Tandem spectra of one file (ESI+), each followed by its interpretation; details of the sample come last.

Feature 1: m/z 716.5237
67.0542  12.2 = C5H7+; 81.0689  15.8 = C6H9+; 83.0851  20.0 = C6H11+; 95.0856  21.5 = C7H11+; 97.1004  13.4 = C7H13+; 109.1011  9.6 = C8H13+
121.1009  21.4 = C9H13+; 135.1161  14.5 = C10H15+; 219.2133  9.9; 265.2514  10.8 = C18H33O+; 308.2947  16.6 = C20H38NO+; 575.5020  100.0 = C37H67O4+
576.5099  43.5 = C33H71NO4P+; 716.5246  17.8 = C39H75NO8P+ precursor
Level 3: PE 34:2 | C39H74NO8P | [M+H]+. Only the total of carbons and double bonds is known. RT = 21.2 min

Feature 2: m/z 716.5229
69.0700  10.9 = C5H9+; 81.0697  11.7 = C6H9+; 83.0853  20.8 = C6H11+; 93.0690  8.4 = C7H9+; 95.0850  12.6 = C7H11+; 97.1005  17.0 = C7H13+
107.0859  5.7 = C8H11+; 121.1008  11.7 = C9H13+; 135.1171  21.2 = C10H15+; 237.2218  11.6 = C16H29O+; 308.2938  9.2 = C20H38NO+; 575.5030  100.0 = C37H67O4+
576.5082  30.9; 716.5248  26.8 = C39H75NO8P+ precursor
phosphatidylethanolamine; PE 34:2; C39H74NO8P; [M+H]+. Only the total of carbons and double bonds is known. RT = 22.4 min

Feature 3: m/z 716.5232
69.0696  14.1 = C5H9+; 81.0688  14.1 = C6H9+; 83.0851  21.1 = C6H11+; 95.0840  20.4; 97.1009  15.5 = C7H13+; 109.1010  14.1 = C8H13+
111.1153  13.3; 121.1009  22.1 = C9H13+; 123.1170  18.2 = C9H15+; 135.1171  15.4 = C10H15+; 149.1307  12.4; 575.5033  100.0 = C37H67O4+
576.5053  39.9; 716.5225  32.4 = C39H75NO8P+ precursor
phosphatidylethanolamine; PE 34:2; C39H74NO8P; [M+H]+. Sum composition; the individual chains are not resolved. RT = 21.8 min

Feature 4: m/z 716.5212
69.0704  17.3 = C5H9+; 81.0691  15.9 = C6H9+; 83.0844  11.7; 95.0854  15.7 = C7H11+; 97.1002  18.2 = C7H13+; 107.0844  8.9 = C8H11+
109.1019  17.8 = C8H13+; 111.1157  18.0 = C8H15+; 121.1015  13.1 = C9H13+; 135.1162  15.6 = C10H15+; 237.2215  15.7 = C16H29O+; 575.5035  100.0 = C37H67O4+
576.5058  48.8; 716.5225  22.2 = C39H75NO8P+ precursor
[M+H]+ of PE 34:2, C39H74NO8P (rule-based lipid annotation). RT = 22.2 min

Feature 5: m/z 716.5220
69.0698  14.4 = C5H9+; 81.0699  18.0 = C6H9+; 83.0852  17.1 = C6H11+; 95.0846  9.5 = C7H11+; 97.1007  12.2 = C7H13+; 109.1008  10.3 = C8H13+
111.1166  14.9 = C8H15+; 121.1005  15.1 = C9H13+; 135.1171  17.6 = C10H15+; 308.2953  11.1 = C20H38NO+; 575.5037  100.0 = C37H67O4+; 576.5065  42.4
577.5091  11.3; 716.5222  25.7 = C39H75NO8P+ precursor
Level 3: PE 34:2 | C39H74NO8P | [M+H]+. Only the total of carbons and double bonds is known. RT = 21.8 min

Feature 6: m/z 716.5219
69.0698  15.4 = C5H9+; 83.0849  24.5 = C6H11+; 93.0696  16.2 = C7H9+; 95.0853  34.8 = C7H11+; 97.1002  23.9 = C7H13+; 109.1013  16.8 = C8H13+
111.1170  17.3 = C8H15+; 121.1002  17.7 = C9H13+; 280.2629  12.3 = C18H34NO+; 308.2956  13.2 = C20H38NO+; 575.5019  100.0 = C37H67O4+; 576.5070  44.1
577.5097  14.8; 716.5235  32.6 = C39H75NO8P+ precursor
phosphatidylethanolamine; PE 34:2; C39H74NO8P; [M+H]+. RT = 20.8 min

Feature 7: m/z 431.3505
57.0691  13.9 = C4H9+; 67.0529  7.4; 81.0848  6.0; 93.0725  6.4; 95.0960  5.8; 138.0683  6.1
151.0753  100.0 = C9H11O2+; 152.0828  8.9; 167.0702  19.0 = C9H11O3+; 191.1067  29.4 = C12H15O2+; 205.0556  6.1; 205.1219  14.2 = C13H17O2+
271.9101  7.1; 431.3479  8.0 = C28H47O3+ precursor
Composition C28H47O3+; not identified further. Confidence 0.90. RT = 21.1 min

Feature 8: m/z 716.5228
69.0694  12.2 = C5H9+; 81.0706  22.8 = C6H9+; 83.0856  22.6 = C6H11+; 95.0855  17.0 = C7H11+; 97.1005  14.1 = C7H13+; 109.1009  11.2 = C8H13+
121.1007  14.6 = C9H13+; 123.1169  16.0 = C9H15+; 135.1166  17.7 = C10H15+; 265.2519  15.6 = C18H33O+; 308.2976  14.6; 575.5040  100.0 = C37H67O4+
576.5071  40.9; 716.5252  19.6 = C39H75NO8P+ precursor
PE 34:2, C39H74NO8P, [M+H]+; phosphatidylethanolamine by its class-specific fragments. Sum composition; the individual chains are not resolved. RT = 21.0 min

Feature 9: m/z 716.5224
69.0688  13.2 = C5H9+; 83.0852  15.3 = C6H11+; 95.0848  15.2 = C7H11+; 97.1004  9.0 = C7H13+; 107.0863  7.6 = C8H11+; 109.1008  15.0 = C8H13+
111.1166  9.8 = C8H15+; 121.1015  11.1 = C9H13+; 123.1175  8.8 = C9H15+; 135.1161  11.5 = C10H15+; 237.2209  8.3 = C16H29O+; 575.5034  100.0 = C37H67O4+
576.5083  27.2; 716.5264  23.7 = C39H75NO8P+ precursor
[M+H]+ of PE 34:2, C39H74NO8P (rule-based lipid annotation). RT = 21.0 min

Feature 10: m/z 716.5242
81.0696  16.2 = C6H9+; 83.0848  10.9 = C6H11+; 95.0855  29.3 = C7H11+; 97.1016  17.7 = C7H13+; 111.1167  10.5 = C8H15+; 121.1013  12.7 = C9H13+
135.1156  10.7 = C10H15+; 219.2115  10.9; 237.2196  19.3; 265.2532  9.0 = C18H33O+; 339.2882  9.3 = C21H39O3+; 575.5037  100.0 = C37H67O4+
576.5062  46.1; 716.5226  27.6 = C39H75NO8P+ precursor
PE 34:2, C39H74NO8P, [M+H]+; phosphatidylethanolamine by its class-specific fragments. RT = 21.6 min

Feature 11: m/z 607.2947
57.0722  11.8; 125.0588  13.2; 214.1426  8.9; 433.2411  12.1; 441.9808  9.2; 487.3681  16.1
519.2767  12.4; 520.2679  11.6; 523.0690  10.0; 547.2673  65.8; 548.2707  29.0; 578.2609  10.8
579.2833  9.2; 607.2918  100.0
No confident match or formula. RT = 20.5 min

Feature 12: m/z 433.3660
69.0700  8.2 = C5H9+; 95.0856  8.7 = C7H11+; 123.0805  14.0 = C8H11O+; 151.0753  100.0 = C9H11O2+; 152.0797  12.7; 177.0916  4.9 = C11H13O2+
191.1072  7.3 = C12H15O2+; 205.1238  4.4
C28H49O3+; most likely C28H48O3 as [M+H]+. No structure assigned. Confidence 0.92. RT = 20.9 min.
Ranked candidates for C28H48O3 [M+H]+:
13'-Hydroxy-gamma-tocopherol, Cc1c(O)cc2c(c1C)OC(C)(CCCC(C)CCCC(C)CCCC(C)CO)CC2 (0.30)
Cc1cc(O)c(C)c2c1OC(C)(CCCC(C)CCCC(C)CCCC(C)CO)CC2 (in silico) (0.04)
other (0.66)

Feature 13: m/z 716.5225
83.0857  18.1 = C6H11+; 95.0846  27.4 = C7H11+; 97.1009  19.7 = C7H13+; 107.0862  11.7 = C8H11+; 109.1004  12.6 = C8H13+; 111.1164  11.6 = C8H15+
121.1005  16.0 = C9H13+; 123.1163  16.8 = C9H15+; 135.1172  15.7 = C10H15+; 308.2910  13.6; 575.5033  100.0 = C37H67O4+; 576.5090  46.4
577.5081  11.5; 716.5241  45.6 = C39H75NO8P+ precursor
phosphatidylethanolamine; PE 34:2; C39H74NO8P; [M+H]+. Only the total of carbons and double bonds is known. RT = 21.4 min

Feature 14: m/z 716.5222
69.0697  19.3 = C5H9+; 81.0696  22.8 = C6H9+; 83.0855  25.8 = C6H11+; 95.0849  24.4 = C7H11+; 97.1009  23.2 = C7H13+; 109.0988  9.7
121.1007  16.7 = C9H13+; 123.1167  19.3 = C9H15+; 237.2224  14.1; 265.2541  20.6; 308.2932  9.8 = C20H38NO+; 575.5027  100.0 = C37H67O4+
576.5090  49.3; 716.5221  25.0 = C39H75NO8P+ precursor
phosphatidylethanolamine; PE 34:2; C39H74NO8P; [M+H]+. RT = 20.5 min

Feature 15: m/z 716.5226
81.0695  16.2 = C6H9+; 83.0856  21.2 = C6H11+; 95.0856  26.5 = C7H11+; 97.0999  13.5; 109.1004  10.3 = C8H13+; 111.1167  10.0 = C8H15+
121.0997  19.2; 123.1169  17.3 = C9H15+; 135.1160  19.4 = C10H15+; 265.2538  11.4; 308.2952  13.8 = C20H38NO+; 575.5028  100.0 = C37H67O4+
576.5056  42.1; 716.5230  32.9 = C39H75NO8P+ precursor
phosphatidylethanolamine; PE 34:2; C39H74NO8P; [M+H]+. Sum composition; the individual chains are not resolved. RT = 22.0 min

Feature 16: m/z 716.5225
69.0701  11.3 = C5H9+; 81.0696  15.9 = C6H9+; 83.0856  15.3 = C6H11+; 95.0859  17.2 = C7H11+; 97.1004  9.9 = C7H13+; 109.1017  10.6 = C8H13+
111.1173  9.5 = C8H15+; 121.1018  13.1 = C9H13+; 123.1163  11.4 = C9H15+; 135.1166  21.6 = C10H15+; 237.2221  10.5; 575.5042  100.0 = C37H67O4+
576.5057  38.2; 716.5250  31.2 = C39H75NO8P+ precursor
[M+H]+ of PE 34:2, C39H74NO8P (rule-based lipid annotation). Sum composition; the individual chains are not resolved. RT = 21.6 min

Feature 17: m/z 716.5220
69.0703  11.9 = C5H9+; 83.0854  12.7 = C6H11+; 95.0846  12.7 = C7H11+; 97.1012  14.6 = C7H13+; 107.0864  9.6; 109.1010  10.5 = C8H13+
121.1004  11.1 = C9H13+; 137.1318  8.5 = C10H17+; 237.2221  13.2; 265.2522  9.6 = C18H33O+; 308.2957  9.7 = C20H38NO+; 575.5018  100.0 = C37H67O4+
576.5058  54.1; 716.5254  28.2 = C39H75NO8P+ precursor
Level 3: PE 34:2 | C39H74NO8P | [M+H]+. RT = 21.0 min

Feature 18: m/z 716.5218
69.0696  9.9 = C5H9+; 81.0694  15.1 = C6H9+; 83.0851  14.2 = C6H11+; 95.0854  17.7 = C7H11+; 97.1006  13.5 = C7H13+; 109.1014  9.3 = C8H13+
121.1019  13.6 = C9H13+; 135.1162  15.1 = C10H15+; 237.2204  15.1 = C16H29O+; 265.2533  11.7 = C18H33O+; 308.2941  9.3 = C20H38NO+; 575.5040  100.0 = C37H67O4+
576.5087  32.6; 716.5264  27.4 = C39H75NO8P+ precursor
phosphatidylethanolamine; PE 34:2; C39H74NO8P; [M+H]+. RT = 22.2 min

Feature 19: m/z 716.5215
81.0690  11.5 = C6H9+; 83.0850  14.2 = C6H11+; 95.0852  14.0 = C7H11+; 97.0997  9.8; 109.1007  11.5 = C8H13+; 111.1160  9.4 = C8H15+
121.1015  15.9 = C9H13+; 135.1165  12.9 = C10H15+; 137.1322  8.9 = C10H17+; 237.2213  9.7 = C16H29O+; 575.5035  100.0 = C37H67O4+; 576.5057  36.5
577.5146  9.2; 716.5223  24.1 = C39H75NO8P+ precursor
Fragments are those of a phosphatidylethanolamine. Mass fits PE 34:2, C39H74NO8P, as [M+H]+. Only the total of carbons and double bonds is known. RT = 22.4 min

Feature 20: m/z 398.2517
57.0700  31.7 = C4H9+; 69.0699  10.6 = C5H9+; 101.0599  28.8 = C5H9O2+; 105.0331  17.5 = C7H5O+; 111.1185  7.9; 115.9752  7.7
136.9290  9.8; 149.0589  64.3 = C9H9O2+; 167.0678  8.4; 171.1379  100.0 = C10H19O2+; 172.9523  8.2; 179.1786  8.2 = C13H23+
299.1664  5.8; 381.6901  4.8
C21H36NO6+; most likely C21H32O6 as [M+NH4]+. No structure assigned. Likely class: Benzene and substituted derivatives. Confidence 0.95. RT = 21.1 min.
Ranked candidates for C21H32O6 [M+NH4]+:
2-[2-[2-(2-ethylhexanoyloxy)ethoxy]ethoxy]ethyl benzoate, CCCCC(CC)C(=O)OCCOCCOCCOC(=O)c1ccccc1 (0.47)
other (0.53)

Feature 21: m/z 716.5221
69.0701  12.6 = C5H9+; 81.0695  13.4 = C6H9+; 83.0854  20.0 = C6H11+; 95.0865  14.6; 97.1008  9.9 = C7H13+; 109.1003  13.4 = C8H13+
121.1003  14.2 = C9H13+; 135.1185  11.0; 149.1325  11.6 = C11H17+; 247.2456  11.2; 308.2952  11.6 = C20H38NO+; 575.5024  100.0 = C37H67O4+
576.5070  27.7; 716.5238  29.0 = C39H75NO8P+ precursor
Level 3: PE 34:2 | C39H74NO8P | [M+H]+. Sum composition; the individual chains are not resolved. RT = 21.6 min

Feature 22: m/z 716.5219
69.0700  11.0 = C5H9+; 81.0691  14.9 = C6H9+; 83.0850  17.5 = C6H11+; 95.0849  36.8 = C7H11+; 97.0999  14.7; 109.1016  8.4 = C8H13+
111.1156  15.8 = C8H15+; 121.1017  20.7 = C9H13+; 135.1167  21.6 = C10H15+; 237.2189  11.9; 311.2563  7.6 = C19H35O3+; 575.5040  100.0 = C37H67O4+
576.5017  36.0; 716.5228  20.8 = C39H75NO8P+ precursor
Lipid: PE 34:2 (C39H74NO8P, [M+H]+). Sum composition; the individual chains are not resolved. RT = 21.2 min

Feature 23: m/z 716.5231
81.0695  24.3 = C6H9+; 83.0855  18.4 = C6H11+; 93.0680  9.1; 95.0847  26.6 = C7H11+; 97.1002  14.3 = C7H13+; 109.0996  11.6
121.1021  12.9; 135.1161  16.3 = C10H15+; 149.1319  11.6 = C11H17+; 237.2239  12.3; 575.5031  100.0 = C37H67O4+; 576.5076  40.7
577.5074  9.5; 716.5226  28.6 = C39H75NO8P+ precursor
Lipid: PE 34:2 (C39H74NO8P, [M+H]+). Sum composition; the individual chains are not resolved. RT = 21.2 min

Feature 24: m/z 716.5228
81.0691  10.6 = C6H9+; 83.0860  15.9 = C6H11+; 95.0845  25.2 = C7H11+; 97.1018  12.9 = C7H13+; 109.1000  14.4 = C8H13+; 111.1167  19.0 = C8H15+
121.1007  23.1 = C9H13+; 135.1172  14.6 = C10H15+; 137.1313  10.7 = C10H17+; 308.2929  14.9 = C20H38NO+; 575.5032  100.0 = C37H67O4+; 576.5073  59.7
577.5115  13.2; 716.5239  21.3 = C39H75NO8P+ precursor
phosphatidylethanolamine; PE 34:2; C39H74NO8P; [M+H]+. Sum composition; the individual chains are not resolved. RT = 21.4 min

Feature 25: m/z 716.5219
81.0707  8.4 = C6H9+; 83.0847  18.0 = C6H11+; 95.0856  29.9 = C7H11+; 97.1009  19.1 = C7H13+; 107.0844  7.8 = C8H11+; 109.1005  13.2 = C8H13+
111.1163  9.3 = C8H15+; 121.1008  25.5 = C9H13+; 135.1165  17.8 = C10H15+; 265.2505  10.8; 575.5032  100.0 = C37H67O4+; 576.5052  38.0
577.5114  7.6; 716.5224  22.3 = C39H75NO8P+ precursor
[M+H]+ of PE 34:2, C39H74NO8P (rule-based lipid annotation). Only the total of carbons and double bonds is known. RT = 22.2 min

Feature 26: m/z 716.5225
81.0695  9.9 = C6H9+; 83.0846  21.7 = C6H11+; 95.0853  19.4 = C7H11+; 97.1009  16.2 = C7H13+; 111.1164  12.4 = C8H15+; 121.1001  11.9 = C9H13+
123.1168  10.1 = C9H15+; 135.1161  19.2 = C10H15+; 149.1328  9.4 = C11H17+; 237.2207  11.3 = C16H29O+; 308.2919  9.0; 575.5034  100.0 = C37H67O4+
576.5076  45.2; 716.5228  32.6 = C39H75NO8P+ precursor
phosphatidylethanolamine; PE 34:2; C39H74NO8P; [M+H]+. RT = 20.6 min

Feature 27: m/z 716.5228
81.0695  12.7 = C6H9+; 83.0848  31.3 = C6H11+; 95.0861  12.3 = C7H11+; 111.1173  11.2 = C8H15+; 121.1000  18.0 = C9H13+; 135.1160  17.2 = C10H15+
149.1304  9.4; 237.2205  13.4 = C16H29O+; 280.2636  8.4 = C18H34NO+; 308.2924  14.3; 311.2581  9.1 = C19H35O3+; 575.5021  100.0 = C37H67O4+
576.5070  36.0; 716.5246  31.7 = C39H75NO8P+ precursor
phosphatidylethanolamine; PE 34:2; C39H74NO8P; [M+H]+. Only the total of carbons and double bonds is known. RT = 21.8 min

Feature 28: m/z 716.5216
81.0698  18.1 = C6H9+; 83.0849  16.8 = C6H11+; 95.0851  12.2 = C7H11+; 97.1005  20.2 = C7H13+; 109.0998  15.5; 111.1154  8.2
121.1000  19.3; 135.1161  24.4 = C10H15+; 149.1327  9.2 = C11H17+; 237.2205  10.4 = C16H29O+; 575.5043  100.0 = C37H67O4+; 576.5068  46.2
577.5103  8.3; 716.5253  26.3 = C39H75NO8P+ precursor
[M+H]+ of PE 34:2, C39H74NO8P (rule-based lipid annotation). RT = 22.0 min

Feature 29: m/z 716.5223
69.0692  10.7 = C5H9+; 81.0693  13.5 = C6H9+; 83.0851  19.7 = C6H11+; 95.0853  14.7 = C7H11+; 97.1008  24.4 = C7H13+; 109.1011  11.8 = C8H13+
121.1011  14.0 = C9H13+; 135.1162  17.9 = C10H15+; 149.1331  10.7 = C11H17+; 265.2507  11.6; 575.5044  100.0 = C37H67O4+; 576.5082  71.5 = C33H71NO4P+
577.5091  9.9; 716.5220  40.9 = C39H75NO8P+ precursor
[M+H]+ of PE 34:2, C39H74NO8P (rule-based lipid annotation). RT = 21.4 min

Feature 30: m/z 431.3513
57.0702  7.4 = C4H9+; 63.0835  7.3; 95.0856  14.4 = C7H11+; 135.0775  10.6; 151.0748  100.0 = C9H11O2+; 165.0866  7.4
167.0668  13.2; 177.0899  7.1 = C11H13O2+; 177.1181  9.3; 191.1046  14.9; 192.1151  8.6; 204.1089  8.2
205.1234  20.9; 431.3572  13.5
Composition C28H47O3+; not identified further. Confidence 0.92. RT = 21.1 min

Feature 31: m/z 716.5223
69.0700  11.4 = C5H9+; 83.0853  22.5 = C6H11+; 95.0841  25.1; 97.1002  14.9 = C7H13+; 109.1011  18.5 = C8H13+; 121.1004  23.6 = C9H13+
123.1165  12.6 = C9H15+; 135.1170  15.3 = C10H15+; 149.1341  10.3; 265.2512  16.4 = C18H33O+; 575.5039  100.0 = C37H67O4+; 576.5086  39.4
577.5140  11.4; 716.5261  30.9 = C39H75NO8P+ precursor
Lipid: PE 34:2 (C39H74NO8P, [M+H]+). Sum composition; the individual chains are not resolved. RT = 20.8 min

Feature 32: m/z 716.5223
81.0695  11.2 = C6H9+; 83.0848  13.5 = C6H11+; 95.0870  8.0; 97.1016  19.1 = C7H13+; 109.1012  8.0 = C8H13+; 121.1003  19.2 = C9H13+
135.1160  16.9 = C10H15+; 137.1319  9.4 = C10H17+; 149.1316  7.1 = C11H17+; 237.2210  10.0 = C16H29O+; 575.5035  100.0 = C37H67O4+; 576.5040  37.3
577.5092  7.8; 716.5212  27.0 = C39H75NO8P+ precursor
Lipid: PE 34:2 (C39H74NO8P, [M+H]+). Only the total of carbons and double bonds is known. RT = 20.8 min

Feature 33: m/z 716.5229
81.0702  18.2 = C6H9+; 83.0848  20.3 = C6H11+; 95.0845  16.7 = C7H11+; 97.1014  13.1 = C7H13+; 109.1016  12.0 = C8H13+; 121.1010  17.8 = C9H13+
123.1158  12.2 = C9H15+; 135.1165  13.0 = C10H15+; 237.2225  12.3; 311.2563  13.2 = C19H35O3+; 575.5035  100.0 = C37H67O4+; 576.5074  45.1
577.5085  11.6; 716.5204  30.0 = C39H75NO8P+ precursor
Lipid: PE 34:2 (C39H74NO8P, [M+H]+). Only the total of carbons and double bonds is known. RT = 22.0 min

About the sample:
Acquired on: Bruker Daltonics maXis series
Sample: method: concentrated injection, positive mode; run type: pooled QC
Project: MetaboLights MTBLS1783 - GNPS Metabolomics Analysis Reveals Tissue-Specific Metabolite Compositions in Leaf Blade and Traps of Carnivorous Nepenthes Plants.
Keywords: GNPS Metabolomics MetaboLights
